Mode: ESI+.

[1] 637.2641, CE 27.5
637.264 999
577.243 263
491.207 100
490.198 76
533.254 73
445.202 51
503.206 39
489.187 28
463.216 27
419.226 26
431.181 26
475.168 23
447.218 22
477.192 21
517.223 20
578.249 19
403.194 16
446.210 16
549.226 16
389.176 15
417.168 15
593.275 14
Likely formula C36H36N4O7 ([M+H]+, ion C36H37N4O7+). Class: Tetrapyrroles and derivatives. Estimated probability 0.93.
Possible structures for C36H36N4O7 [M+H]+ (probability): C=CC1=C(C)C2=NC1=CC1=NC(=CC3=NC4=C(C5=NC(=C2)C(C)C5CCC(=O)OC)C(O)(C(=O)OC)OC(=O)C4=C3C)C(CC)=C1C: 0.10; none of these: 0.90
Peak assignments: 637.264: C36H37N4O7+ precursor; 593.275: C35H37N4O5+ (loss of CO2); 577.243: C34H33N4O5+ (loss of C2H4O2); 503.206: C30H31O7+ (loss of C6H6N4); 490.198: C27H28N3O6+ (loss of C9H9NO); 417.168: C21H25N2O7+

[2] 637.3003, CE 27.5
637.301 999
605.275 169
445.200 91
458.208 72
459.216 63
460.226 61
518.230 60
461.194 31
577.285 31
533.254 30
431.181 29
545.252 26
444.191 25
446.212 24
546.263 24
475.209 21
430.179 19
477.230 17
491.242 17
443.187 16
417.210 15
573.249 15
Likely formula C37H40N4O6 ([M+H]+, ion C37H41N4O6+). Class: Tetrapyrroles and derivatives. Estimated probability 0.92.
Possible structures for C37H40N4O6 [M+H]+ (probability): C=CC1=C(C)C2=CC3=NC(=C(CC(=O)OC)C4=NC(=CC5=NC(=CC1=N2)C(C)=C5CC)C(C)=C4C(=O)OC)C(CCC(=O)OC)C3C: 0.17; C=Cc1c2[nH]c(c1C)C=C1NC(=C3c4[nH]c(c(C)c4C(=O)C3C(=O)OC)C=c3[nH]c(c(C=O)c3CC)=C2)C(CCC(=O)OCC)C1C: 0.09; none of these: 0.74
Peak assignments: 637.301: C37H41N4O6+ precursor; 605.275: C36H37N4O5+ (loss of CH4O); 573.249: C35H33N4O4+ (loss of C2H8O2); 545.252: C31H35N3O6+•; 533.254: C33H33N4O3+ (loss of C4H8O3); 518.230: C29H32N3O6+ (loss of C8H9N); 491.242: C30H35O6+ (loss of C7H6N4); 461.194: C26H27N3O5+•; 459.216: C29H31O5+ (loss of C8H10N4O); 458.208: C27H28N3O4+ (loss of C10H13NO2); 446.212: C31H28NO2+ (loss of C6H13N3O4); 444.191: C26H26N3O4+ (loss of C11H15NO2); 431.181: C34H23+

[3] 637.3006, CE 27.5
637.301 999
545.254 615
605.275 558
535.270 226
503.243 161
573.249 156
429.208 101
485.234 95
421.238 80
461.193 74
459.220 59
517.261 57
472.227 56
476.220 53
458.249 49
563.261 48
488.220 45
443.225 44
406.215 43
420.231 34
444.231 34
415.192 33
Likely formula C37H40N4O6 ([M+H]+, ion C37H41N4O6+). Class: Tetrapyrroles and derivatives. Estimated probability 0.97.
Possible structures for C37H40N4O6 [M+H]+ (probability): C=Cc1c(C)c2cc3[nH]c(cc4nc(c(CC(=O)OC)c5nc(cc1[nH]2)C(C)=C5C(=O)OC)C(CCC(=O)OC)C4C)c(C)c3C=C: 0.23; none of these: 0.77
Peak assignments: 637.301: C37H41N4O6+ precursor; 605.275: C36H37N4O5+ (loss of CH4O); 573.249: C35H33N4O4+ (loss of C2H8O2); 545.254: C34H33N4O3+ (loss of C3H8O3); 535.270: C33H35N4O3+ (loss of C4H6O3); 476.220: C27H30N3O5+ (loss of C10H11NO); 472.227: C33H30NO2+ (loss of C4H11N3O4); 461.193: C35H25O+ (loss of C2H16N4O5); 459.220: C30H27N4O+ (loss of C7H14O5); 458.249: C33H32NO+ (loss of C4H9N3O5)

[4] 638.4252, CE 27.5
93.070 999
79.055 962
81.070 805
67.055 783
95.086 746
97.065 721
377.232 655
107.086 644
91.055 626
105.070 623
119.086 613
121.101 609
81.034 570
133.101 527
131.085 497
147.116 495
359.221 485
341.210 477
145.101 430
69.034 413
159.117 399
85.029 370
Composition C35H60NO9+; not identified further. Estimated probability 0.97.
Peak assignments: 377.232: C22H33O5+; 359.221: C22H31O4+; 341.210: C22H29O3+; 159.117: C12H15+; 147.116: C11H15+; 145.101: C11H13+; 133.101: C10H13+; 131.085: C10H11+; 121.101: C9H13+; 119.086: C9H11+; 107.086: C8H11+; 105.070: C8H9+; 97.065: C6H9O+; 95.086: C7H11+; 93.070: C7H9+; 91.055: C7H7+; 85.029: C4H5O2+; 81.070: C6H9+; 81.034: C5H5O+; 79.055: C6H7+; 69.034: C4H5O+; 67.055: C5H7+

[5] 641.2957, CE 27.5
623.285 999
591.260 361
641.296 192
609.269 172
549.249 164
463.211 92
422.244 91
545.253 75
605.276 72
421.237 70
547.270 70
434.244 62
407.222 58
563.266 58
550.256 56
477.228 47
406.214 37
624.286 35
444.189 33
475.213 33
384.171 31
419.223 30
Likely formula C36H40N4O7 ([M+H]+, ion C36H41N4O7+). Class: Tetrapyrroles and derivatives. Estimated probability 0.96.
Peak assignments: 641.296: C36H41N4O7+ precursor; 623.285: C36H39N4O6+ (loss of H2O); 609.269: C35H37N4O6+ (loss of CH4O); 605.276: C36H37N4O5+ (loss of 2 H2O); 591.260: C35H35N4O5+ (loss of CH6O2); 563.266: C34H35N4O4+ (loss of C2H6O3); 550.256: C30H36N3O7+ (loss of C6H5N); 549.249: C33H33N4O4+ (loss of C3H8O3); 463.211: C28H31O6+ (loss of C8H10N4O); 434.244: C26H32N3O3+; 422.244: C25H32N3O3+; 421.237: C27H33O4+

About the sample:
Species named by the depositors: Coriandrum sativum
Acquired on: Q Exactive
Title: Reference metabolome of Coriandrum sativum, several tissues, redundant spectra removed
